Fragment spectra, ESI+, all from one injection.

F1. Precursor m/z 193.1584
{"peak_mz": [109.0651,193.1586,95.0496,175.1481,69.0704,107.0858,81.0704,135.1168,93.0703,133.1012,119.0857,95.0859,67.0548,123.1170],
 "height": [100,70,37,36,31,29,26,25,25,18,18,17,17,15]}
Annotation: Ion formula C13H21O+; adduct and structure open. (p = 1.00). Observed at 14.7 min.
Candidates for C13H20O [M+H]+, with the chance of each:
  Ionone, CC(=O)C=CC1C(C)=CCCC1(C)C, p=0.39
  pseudoionone, CC(=O)C=CC=C(C)CCC=C(C)C, p=0.10
  7-methyl-4-propan-2-yl-1,3,3a,4,5,7a-hexahydroinden-2-one, CC1=CCC(C(C)C)C2CC(=O)CC12, p=0.04
  something else, p=0.47
Assigned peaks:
  67.0548 C5H7+
  69.0704 C5H9+
  81.0704 C6H9+
  93.0703 C7H9+
  95.0496 C6H7O+
  95.0859 C7H11+
  107.0858 C8H11+
  109.0651 C7H9O+
  119.0857 C9H11+
  123.1170 C9H15+
  133.1012 C10H13+
  135.1168 C10H15+
  175.1481 C13H19+
  193.1586 C13H21O+ precursor

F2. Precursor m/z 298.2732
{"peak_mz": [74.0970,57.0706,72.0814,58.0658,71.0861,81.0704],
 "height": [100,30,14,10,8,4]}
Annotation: Ion formula C18H36NO2+; adduct and structure open. (p = 1.00). Observed at 15.2 min.
Assigned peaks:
  57.0706 C4H9+
  58.0658 C3H8N+
  71.0861 C5H11+
  72.0814 C4H10N+
  74.0970 C4H12N+
  81.0704 C6H9+

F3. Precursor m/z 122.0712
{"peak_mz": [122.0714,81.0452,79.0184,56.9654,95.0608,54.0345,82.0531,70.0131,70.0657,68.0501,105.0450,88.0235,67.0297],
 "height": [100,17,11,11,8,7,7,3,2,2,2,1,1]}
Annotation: Ion formula C6H8N3+; adduct and structure open. (p = 1.00). Observed at 15.2 min.
Assigned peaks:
  54.0345 C3H4N+
  67.0297 C3H3N2+
  68.0501 C4H6N+
  81.0452 C4H5N2+
  95.0608 C5H7N2+
  105.0450 C6H5N2+
  122.0714 C6H8N3+ precursor

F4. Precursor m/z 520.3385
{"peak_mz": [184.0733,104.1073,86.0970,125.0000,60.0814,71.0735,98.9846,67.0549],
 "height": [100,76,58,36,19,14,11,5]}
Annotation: Lipid: LPC 18:2 (C26H50NO7P, [M+H]+). The chain is known only by its carbons and double bonds. Observed at 15.0 min.
Assigned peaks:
  60.0814 C3H10N+
  67.0549 C5H7+
  86.0970 C5H12N+
  98.9846 H4O4P+
  104.1073 C5H14NO+
  125.0000 C2H6O4P+
  184.0733 C5H15NO4P+

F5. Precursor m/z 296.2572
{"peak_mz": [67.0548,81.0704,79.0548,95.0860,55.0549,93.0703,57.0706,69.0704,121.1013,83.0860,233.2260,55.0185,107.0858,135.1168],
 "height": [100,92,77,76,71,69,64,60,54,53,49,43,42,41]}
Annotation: Ion formula C18H34NO2+; adduct and structure open. (p = 0.99). Observed at 14.7 min.
Assigned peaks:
  55.0185 C3H3O+
  55.0549 C4H7+
  57.0706 C4H9+
  67.0548 C5H7+
  69.0704 C5H9+
  79.0548 C6H7+
  81.0704 C6H9+
  83.0860 C6H11+
  93.0703 C7H9+
  95.0860 C7H11+
  107.0858 C8H11+
  121.1013 C9H13+
  135.1168 C10H15+
  233.2260 C17H29+

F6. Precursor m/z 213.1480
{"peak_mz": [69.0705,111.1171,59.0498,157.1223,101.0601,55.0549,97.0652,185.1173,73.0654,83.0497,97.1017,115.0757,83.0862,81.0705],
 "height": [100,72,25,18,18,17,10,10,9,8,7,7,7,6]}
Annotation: Ion formula C12H21O3+; adduct and structure open. (p = 1.00). Observed at 14.8 min.
Assigned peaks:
  55.0549 C4H7+
  59.0498 C3H7O+
  69.0705 C5H9+
  73.0654 C4H9O+
  81.0705 C6H9+
  83.0497 C5H7O+
  83.0862 C6H11+
  97.0652 C6H9O+
  97.1017 C7H13+
  101.0601 C5H9O2+
  111.1171 C8H15+
  115.0757 C6H11O2+
  157.1223 C9H17O2+
  185.1173 C10H17O3+

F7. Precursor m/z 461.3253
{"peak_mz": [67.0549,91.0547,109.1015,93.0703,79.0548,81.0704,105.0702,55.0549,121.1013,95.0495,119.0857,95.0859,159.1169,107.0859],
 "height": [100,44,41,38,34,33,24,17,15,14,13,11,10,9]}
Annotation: Ion formula C28H45O5+; adduct and structure open. (p = 0.99). Observed at 14.8 min.
Assigned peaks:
  55.0549 C4H7+
  67.0549 C5H7+
  79.0548 C6H7+
  81.0704 C6H9+
  91.0547 C7H7+
  93.0703 C7H9+
  95.0495 C6H7O+
  95.0859 C7H11+
  105.0702 C8H9+
  107.0859 C8H11+
  109.1015 C8H13+
  119.0857 C9H11+
  121.1013 C9H13+
  159.1169 C12H15+

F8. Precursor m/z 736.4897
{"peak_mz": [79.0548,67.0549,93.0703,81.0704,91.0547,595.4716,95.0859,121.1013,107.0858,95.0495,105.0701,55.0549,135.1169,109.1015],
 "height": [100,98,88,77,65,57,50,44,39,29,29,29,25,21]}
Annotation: Level 3: PE 36:6 | C41H70NO8P | [M+H]+. Only the total of carbons and double bonds is known. Observed at 14.4 min.
Assigned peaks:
  55.0549 C4H7+
  67.0549 C5H7+
  79.0548 C6H7+
  81.0704 C6H9+
  91.0547 C7H7+
  93.0703 C7H9+
  95.0495 C6H7O+
  95.0859 C7H11+
  105.0701 C8H9+
  107.0858 C8H11+
  109.1015 C8H13+
  121.1013 C9H13+
  135.1169 C10H15+

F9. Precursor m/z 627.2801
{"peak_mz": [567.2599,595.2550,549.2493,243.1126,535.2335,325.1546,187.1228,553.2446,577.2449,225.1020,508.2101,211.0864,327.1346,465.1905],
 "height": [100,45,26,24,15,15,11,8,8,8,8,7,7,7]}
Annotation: Likely formula C35H38N4O7 ([M+H]+, ion C35H39N4O7+). Class: Tetrapyrroles and derivatives. (p = 0.96). Observed at 14.0 min.
Assigned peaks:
  187.1228 C12H15N2+
  211.0864 C13H11N2O+
  225.1020 C14H13N2O+
  243.1126 C14H15N2O2+
  325.1546 C19H21N2O3+
  327.1346 C18H19N2O4+
  508.2101 C27H30N3O7+
  553.2446 C32H33N4O5+
  567.2599 C33H35N4O5+
  577.2449 C34H33N4O5+
  595.2550 C34H35N4O6+

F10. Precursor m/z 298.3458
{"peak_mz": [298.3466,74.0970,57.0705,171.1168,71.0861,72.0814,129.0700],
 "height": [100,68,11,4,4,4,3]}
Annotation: Ion formula C20H44N+; adduct and structure open. Class: Organonitrogen compounds. (p = 1.00). Observed at 14.3 min.
Assigned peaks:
  57.0705 C4H9+
  71.0861 C5H11+
  72.0814 C4H10N+
  74.0970 C4H12N+
  298.3466 C20H44N+ precursor

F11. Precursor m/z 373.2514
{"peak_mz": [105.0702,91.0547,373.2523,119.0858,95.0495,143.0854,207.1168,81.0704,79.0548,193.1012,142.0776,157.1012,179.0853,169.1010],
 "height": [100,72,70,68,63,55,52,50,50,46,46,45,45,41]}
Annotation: Precursor ion composition C27H33O+; no structure assigned. Observed at 13.9 min.
Assigned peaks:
  79.0548 C6H7+
  81.0704 C6H9+
  91.0547 C7H7+
  95.0495 C6H7O+
  105.0702 C8H9+
  119.0858 C9H11+
  142.0776 C11H10+•
  143.0854 C11H11+
  157.1012 C12H13+
  169.1010 C13H13+
  179.0853 C14H11+
  193.1012 C15H13+
  207.1168 C16H15+
  373.2523 C27H33O+ precursor

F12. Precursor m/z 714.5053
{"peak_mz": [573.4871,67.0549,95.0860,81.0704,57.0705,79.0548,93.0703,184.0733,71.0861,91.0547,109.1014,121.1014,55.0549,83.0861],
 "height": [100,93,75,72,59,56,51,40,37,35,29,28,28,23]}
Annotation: Ion formula C39H73NO8P+; adduct and structure open. Class: Glycerophospholipids. (p = 1.00). Observed at 13.5 min.
Assigned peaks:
  55.0549 C4H7+
  57.0705 C4H9+
  67.0549 C5H7+
  71.0861 C5H11+
  79.0548 C6H7+
  81.0704 C6H9+
  83.0861 C6H11+
  91.0547 C7H7+
  93.0703 C7H9+
  95.0860 C7H11+
  109.1014 C8H13+
  121.1014 C9H13+
  184.0733 C5H15NO4P+
  573.4871 C37H65O4+

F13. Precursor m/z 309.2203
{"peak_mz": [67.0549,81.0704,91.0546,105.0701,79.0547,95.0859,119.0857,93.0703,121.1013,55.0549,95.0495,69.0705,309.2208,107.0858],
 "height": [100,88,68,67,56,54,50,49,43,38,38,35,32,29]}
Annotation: Ion formula C22H29O+; adduct and structure open. (p = 0.97). Observed at 14.2 min.
Assigned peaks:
  55.0549 C4H7+
  67.0549 C5H7+
  69.0705 C5H9+
  79.0547 C6H7+
  81.0704 C6H9+
  91.0546 C7H7+
  93.0703 C7H9+
  95.0495 C6H7O+
  95.0859 C7H11+
  105.0701 C8H9+
  107.0858 C8H11+
  119.0857 C9H11+
  121.1013 C9H13+
  309.2208 C22H29O+ precursor

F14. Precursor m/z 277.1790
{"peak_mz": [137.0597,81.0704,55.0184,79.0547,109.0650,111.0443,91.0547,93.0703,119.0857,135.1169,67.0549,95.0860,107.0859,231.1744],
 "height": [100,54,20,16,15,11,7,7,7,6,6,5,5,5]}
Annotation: Ion formula C17H25O3+; adduct and structure open. (p = 1.00). Observed at 15.2 min.
Assigned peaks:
  55.0184 C3H3O+
  67.0549 C5H7+
  79.0547 C6H7+
  81.0704 C6H9+
  91.0547 C7H7+
  93.0703 C7H9+
  95.0860 C7H11+
  107.0859 C8H11+
  109.0650 C7H9O+
  111.0443 C6H7O2+
  119.0857 C9H11+
  135.1169 C10H15+
  137.0597 C8H9O2+
  231.1744 C16H23O+

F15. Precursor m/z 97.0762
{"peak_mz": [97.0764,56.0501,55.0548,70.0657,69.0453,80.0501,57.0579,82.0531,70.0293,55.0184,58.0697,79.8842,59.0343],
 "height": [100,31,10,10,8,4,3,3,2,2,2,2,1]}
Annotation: Ion formula C5H9N2+; adduct and structure open. (p = 1.00). Observed at 14.0 min.
Assigned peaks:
  55.0548 C4H7+
  56.0501 C3H6N+
  69.0453 C3H5N2+
  70.0657 C4H8N+
  80.0501 C5H6N+
  97.0764 C5H9N2+ precursor

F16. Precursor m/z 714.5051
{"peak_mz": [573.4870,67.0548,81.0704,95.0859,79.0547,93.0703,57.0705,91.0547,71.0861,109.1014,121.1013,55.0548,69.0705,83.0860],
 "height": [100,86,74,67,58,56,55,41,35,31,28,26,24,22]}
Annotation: Fragments are those of a phosphatidylethanolamine. Mass fits PE 34:3, C39H72NO8P, as [M+H]+. Observed at 15.3 min.
Assigned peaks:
  55.0548 C4H7+
  57.0705 C4H9+
  67.0548 C5H7+
  69.0705 C5H9+
  71.0861 C5H11+
  79.0547 C6H7+
  81.0704 C6H9+
  83.0860 C6H11+
  91.0547 C7H7+
  93.0703 C7H9+
  95.0859 C7H11+
  109.1014 C8H13+
  121.1013 C9H13+

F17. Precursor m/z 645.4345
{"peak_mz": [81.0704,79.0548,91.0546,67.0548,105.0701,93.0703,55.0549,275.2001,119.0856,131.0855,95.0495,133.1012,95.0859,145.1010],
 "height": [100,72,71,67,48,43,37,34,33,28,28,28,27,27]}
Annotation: Ion formula C38H61O8+; adduct and structure open. (p = 0.93). Observed at 15.1 min.
Assigned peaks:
  55.0549 C4H7+
  67.0548 C5H7+
  79.0548 C6H7+
  81.0704 C6H9+
  91.0546 C7H7+
  93.0703 C7H9+
  95.0495 C6H7O+
  95.0859 C7H11+
  105.0701 C8H9+
  119.0856 C9H11+
  131.0855 C10H11+
  133.1012 C10H13+
  145.1010 C11H13+

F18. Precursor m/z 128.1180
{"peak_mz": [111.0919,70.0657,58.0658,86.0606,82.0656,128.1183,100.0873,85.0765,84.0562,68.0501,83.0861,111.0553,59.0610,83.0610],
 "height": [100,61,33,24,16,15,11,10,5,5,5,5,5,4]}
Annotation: Ion formula C6H14N3+; adduct and structure open. (p = 1.00). Observed at 14.5 min.
Candidates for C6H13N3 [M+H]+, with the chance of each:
  3-(3-aminopropylamino)propanenitrile, N#CCCNCCCN, p=0.10
  (2-methyl-1,4,5,6-tetrahydropyrimidin-6-yl)methanamine, CC1=NCCC(CN)N1, p=0.06
  something else, p=0.84
Assigned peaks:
  58.0658 C3H8N+
  59.0610 C2H7N2+
  68.0501 C4H6N+
  70.0657 C4H8N+
  82.0656 C5H8N+
  83.0610 C4H7N2+
  84.0562 C3H6N3+
  85.0765 C4H9N2+
  100.0873 C4H10N3+
  111.0919 C6H11N2+
  128.1183 C6H14N3+ precursor

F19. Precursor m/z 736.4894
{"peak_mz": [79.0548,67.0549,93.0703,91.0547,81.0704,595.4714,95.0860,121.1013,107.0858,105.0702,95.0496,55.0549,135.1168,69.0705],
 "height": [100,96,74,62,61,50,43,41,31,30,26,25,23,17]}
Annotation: [M+H]+ of PE 36:6, C41H70NO8P (rule-based lipid annotation). Sum composition; the individual chains are not resolved. Observed at 14.8 min.
Assigned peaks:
  55.0549 C4H7+
  67.0549 C5H7+
  69.0705 C5H9+
  79.0548 C6H7+
  81.0704 C6H9+
  91.0547 C7H7+
  93.0703 C7H9+
  95.0496 C6H7O+
  95.0860 C7H11+
  105.0702 C8H9+
  107.0858 C8H11+
  121.1013 C9H13+
  135.1168 C10H15+

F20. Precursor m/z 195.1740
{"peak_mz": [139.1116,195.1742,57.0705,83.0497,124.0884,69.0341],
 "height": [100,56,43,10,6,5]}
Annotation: Ion formula C13H23O+; adduct and structure open. (p = 1.00). Observed at 14.3 min.
Assigned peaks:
  57.0705 C4H9+
  69.0341 C4H5O+
  83.0497 C5H7O+
  139.1116 C9H15O+
  195.1742 C13H23O+ precursor

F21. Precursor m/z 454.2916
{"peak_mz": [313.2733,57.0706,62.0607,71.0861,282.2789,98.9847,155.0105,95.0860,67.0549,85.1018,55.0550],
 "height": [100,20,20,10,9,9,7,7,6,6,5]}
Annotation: LPE 16:0, C21H44NO7P, [M+H]+; lysophosphatidylethanolamine by its class-specific fragments. Observed at 14.9 min.
Assigned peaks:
  55.0550 C4H7+
  57.0706 C4H9+
  62.0607 C2H8NO+
  67.0549 C5H7+
  71.0861 C5H11+
  85.1018 C6H13+
  95.0860 C7H11+
  98.9847 H4O4P+
  155.0105 C3H8O5P+
  282.2789 C18H36NO+

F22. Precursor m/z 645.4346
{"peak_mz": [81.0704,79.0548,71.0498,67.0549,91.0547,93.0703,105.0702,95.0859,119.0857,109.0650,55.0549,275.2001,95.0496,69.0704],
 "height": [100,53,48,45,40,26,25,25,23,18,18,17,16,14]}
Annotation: Ion formula C38H61O8+; adduct and structure open. (p = 0.93). Observed at 14.6 min.
Assigned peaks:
  55.0549 C4H7+
  67.0549 C5H7+
  69.0704 C5H9+
  71.0498 C4H7O+
  79.0548 C6H7+
  81.0704 C6H9+
  91.0547 C7H7+
  93.0703 C7H9+
  95.0496 C6H7O+
  95.0859 C7H11+
  105.0702 C8H9+
  109.0650 C7H9O+
  119.0857 C9H11+

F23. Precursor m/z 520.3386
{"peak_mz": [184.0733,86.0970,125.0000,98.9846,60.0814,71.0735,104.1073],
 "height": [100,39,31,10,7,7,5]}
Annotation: Level 3: LPC 18:2 | C26H50NO7P | [M+H]+. Double-bond position and branching are not determined. Observed at 14.3 min.
Assigned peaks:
  60.0814 C3H10N+
  86.0970 C5H12N+
  98.9846 H4O4P+
  104.1073 C5H14NO+
  125.0000 C2H6O4P+
  184.0733 C5H15NO4P+

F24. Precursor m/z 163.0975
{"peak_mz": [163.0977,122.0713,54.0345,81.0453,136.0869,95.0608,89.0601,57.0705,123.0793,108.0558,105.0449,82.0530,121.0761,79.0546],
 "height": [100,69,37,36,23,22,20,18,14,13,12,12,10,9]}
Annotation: Ion formula C8H11N4+; adduct and structure open. (p = 1.00). Observed at 15.0 min.
Assigned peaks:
  54.0345 C3H4N+
  57.0705 C4H9+
  79.0546 C6H7+
  81.0453 C4H5N2+
  95.0608 C5H7N2+
  105.0449 C6H5N2+
  108.0558 C5H6N3+
  121.0761 C7H9N2+
  122.0713 C6H8N3+
  123.0793 C6H9N3+•
  136.0869 C7H10N3+
  163.0977 C8H11N4+ precursor

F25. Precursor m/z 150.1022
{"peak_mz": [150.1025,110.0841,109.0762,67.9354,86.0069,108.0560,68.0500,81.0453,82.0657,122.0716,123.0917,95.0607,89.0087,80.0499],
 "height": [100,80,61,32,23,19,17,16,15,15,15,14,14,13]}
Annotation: Ion formula C8H12N3+; adduct and structure open. (p = 0.98). Observed at 15.0 min.
Assigned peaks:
  68.0500 C4H6N+
  80.0499 C5H6N+
  81.0453 C4H5N2+
  82.0657 C5H8N+
  95.0607 C5H7N2+
  108.0560 C5H6N3+
  109.0762 C6H9N2+
  122.0716 C6H8N3+
  123.0917 C7H11N2+
  150.1025 C8H12N3+ precursor

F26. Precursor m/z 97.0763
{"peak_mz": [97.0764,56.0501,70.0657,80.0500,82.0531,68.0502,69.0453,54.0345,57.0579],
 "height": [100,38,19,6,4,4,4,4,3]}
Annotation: Ion formula C5H9N2+; adduct and structure open. (p = 1.00). Observed at 14.8 min.
Assigned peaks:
  54.0345 C3H4N+
  56.0501 C3H6N+
  68.0502 C4H6N+
  69.0453 C3H5N2+
  70.0657 C4H8N+
  80.0500 C5H6N+
  97.0764 C5H9N2+ precursor

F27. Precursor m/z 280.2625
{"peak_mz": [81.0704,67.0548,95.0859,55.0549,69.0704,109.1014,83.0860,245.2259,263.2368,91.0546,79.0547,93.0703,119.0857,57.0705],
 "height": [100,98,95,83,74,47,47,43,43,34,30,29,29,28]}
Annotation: Ion formula C18H34NO+; adduct and structure open. Class: Fatty Acyls. (p = 1.00). Observed at 15.2 min.
Assigned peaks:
  55.0549 C4H7+
  57.0705 C4H9+
  67.0548 C5H7+
  69.0704 C5H9+
  79.0547 C6H7+
  81.0704 C6H9+
  83.0860 C6H11+
  91.0546 C7H7+
  93.0703 C7H9+
  95.0859 C7H11+
  109.1014 C8H13+
  119.0857 C9H11+
  263.2368 C18H31O+

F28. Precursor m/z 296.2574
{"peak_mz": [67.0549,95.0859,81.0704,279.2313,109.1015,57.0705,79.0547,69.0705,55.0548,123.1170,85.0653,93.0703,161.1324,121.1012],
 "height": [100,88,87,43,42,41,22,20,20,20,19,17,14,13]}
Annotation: Ion formula C18H34NO2+; adduct and structure open. (p = 1.00). Observed at 13.8 min.
Assigned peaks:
  55.0548 C4H7+
  57.0705 C4H9+
  67.0549 C5H7+
  69.0705 C5H9+
  79.0547 C6H7+
  81.0704 C6H9+
  85.0653 C5H9O+
  93.0703 C7H9+
  95.0859 C7H11+
  109.1015 C8H13+
  121.1012 C9H13+
  123.1170 C9H15+
  161.1324 C12H17+

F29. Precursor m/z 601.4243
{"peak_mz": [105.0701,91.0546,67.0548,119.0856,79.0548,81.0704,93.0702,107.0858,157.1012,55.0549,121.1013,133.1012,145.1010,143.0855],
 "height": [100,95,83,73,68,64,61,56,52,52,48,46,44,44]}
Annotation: Ion formula C40H57O4+; adduct and structure open. Class: Prenol lipids. (p = 0.99). Observed at 14.1 min.
Assigned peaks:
  55.0549 C4H7+
  67.0548 C5H7+
  79.0548 C6H7+
  81.0704 C6H9+
  91.0546 C7H7+
  93.0702 C7H9+
  105.0701 C8H9+
  107.0858 C8H11+
  119.0856 C9H11+
  121.1013 C9H13+
  133.1012 C10H13+
  143.0855 C11H11+
  145.1010 C11H13+
  157.1012 C12H13+

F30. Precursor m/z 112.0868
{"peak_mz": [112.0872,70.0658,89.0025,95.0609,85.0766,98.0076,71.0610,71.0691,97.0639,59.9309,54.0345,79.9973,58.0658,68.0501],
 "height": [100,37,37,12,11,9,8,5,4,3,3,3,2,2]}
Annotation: Likely formula C5H9N3 ([M+H]+, ion C5H10N3+). (p = 0.97). Observed at 14.7 min.
Candidates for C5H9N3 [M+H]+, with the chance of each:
  4,5-dimethyl-1H-imidazol-2-amine, Cc1nc(N)[nH]c1C, p=0.28
  3,5-dimethyl-4H-imidazol-2-imine, CC1=NC(=N)N(C)C1, p=0.05
  4-methyl-1,4-dihydropyrimidin-2-amine, CC1C=CNC(N)=N1, p=0.04
  something else, p=0.63
Assigned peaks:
  54.0345 C3H4N+
  58.0658 C3H8N+
  68.0501 C4H6N+
  70.0658 C4H8N+
  71.0610 C3H7N2+
  85.0766 C4H9N2+
  95.0609 C5H7N2+
  112.0872 C5H10N3+ precursor

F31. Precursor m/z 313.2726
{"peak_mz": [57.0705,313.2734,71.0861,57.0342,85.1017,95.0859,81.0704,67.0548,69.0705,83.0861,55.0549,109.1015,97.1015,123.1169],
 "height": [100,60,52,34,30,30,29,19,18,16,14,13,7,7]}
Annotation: Ion formula C19H37O3+; adduct and structure open. Class: Glycerolipids. (p = 1.00). Observed at 13.6 min.
Assigned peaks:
  55.0549 C4H7+
  57.0342 C3H5O+
  57.0705 C4H9+
  67.0548 C5H7+
  69.0705 C5H9+
  71.0861 C5H11+
  81.0704 C6H9+
  83.0861 C6H11+
  85.1017 C6H13+
  95.0859 C7H11+
  97.1015 C7H13+
  109.1015 C8H13+
  123.1169 C9H15+
  313.2734 C19H37O3+ precursor

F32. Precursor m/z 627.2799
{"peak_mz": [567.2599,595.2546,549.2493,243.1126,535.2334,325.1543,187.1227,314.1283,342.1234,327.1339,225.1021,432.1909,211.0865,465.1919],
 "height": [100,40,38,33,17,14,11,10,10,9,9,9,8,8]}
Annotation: Likely formula C35H38N4O7 ([M+H]+, ion C35H39N4O7+). Class: Tetrapyrroles and derivatives. (p = 0.98). Observed at 13.5 min.
Assigned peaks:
  187.1227 C12H15N2+
  211.0865 C13H11N2O+
  225.1021 C14H13N2O+
  243.1126 C14H15N2O2+
  327.1339 C18H19N2O4+
  342.1234 C21H16N3O2+
  549.2493 C33H33N4O4+
  567.2599 C33H35N4O5+
  595.2546 C34H35N4O6+

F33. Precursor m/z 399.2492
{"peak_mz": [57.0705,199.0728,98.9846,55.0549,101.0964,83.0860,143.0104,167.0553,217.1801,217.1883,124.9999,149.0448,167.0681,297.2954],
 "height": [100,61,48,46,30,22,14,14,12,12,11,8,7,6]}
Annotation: Formula C18H39O7P, ion [M+H]+. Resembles Tri(butoxyethyl)phosphate (CCCCOCCOP(=O)(OCCOCCCC)OCCOCCCC) but not peak for peak; possibly an isomer. Belongs to Organic acids and derivatives > Organic phosphoric acids and derivatives. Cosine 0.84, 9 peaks. Observed at 14.7 min.
Assigned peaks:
  55.0549 C4H7+
  57.0705 C4H9+
  83.0860 C6H11+
  98.9846 H4O4P+
  101.0964 C6H13O+
  124.9999 C2H6O4P+
  143.0104 C2H8O5P+
  199.0728 C6H16O5P+

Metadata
Source: Arabidopsis thaliana
MS platform: Q Exactive
Preparation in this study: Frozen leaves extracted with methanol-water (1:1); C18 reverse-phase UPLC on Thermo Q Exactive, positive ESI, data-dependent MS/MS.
Setting: ambient light
Method: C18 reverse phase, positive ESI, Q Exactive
Treatment: wounding
Extract: methanol-water (1:1)
Material: leaves
Time: 0 h after wounding
Genotype: sulfotransferase 2a mutant
Data set: Athaliana WT mutant 0-6h positive mode
MassIVE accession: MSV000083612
